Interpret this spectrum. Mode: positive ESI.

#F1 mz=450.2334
- 104.1067/10000 C5H14NO+
- 450.2331/5044 C20H36NO10+ (precursor)
- 132.1017/3271 C6H14NO2+
- 406.2072/2400 C18H32NO9+ (loss of C2H4O)
- 414.2117/1882 C20H32NO8+ (loss of 2 H2O)
- 86.0962/383
- 432.2210/365
Assignment: The ion is best explained as C20H36NO10+. Eluted at 132 s.

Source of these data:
Sample origin: Ostreopsis
Instrument: LTQ Orbitrap Elite
Study design: Non-targeted LC-MS/MS of the exometabolome of an Ostreopsis dinoflagellate culture. Supernatant was extracted on PPL cartridges at pH 2 and pH 8 and compared with blanks and a palytoxin standard.
Sample: material: culture supernatant; extract: PPL solid phase extraction at pH 8
Title: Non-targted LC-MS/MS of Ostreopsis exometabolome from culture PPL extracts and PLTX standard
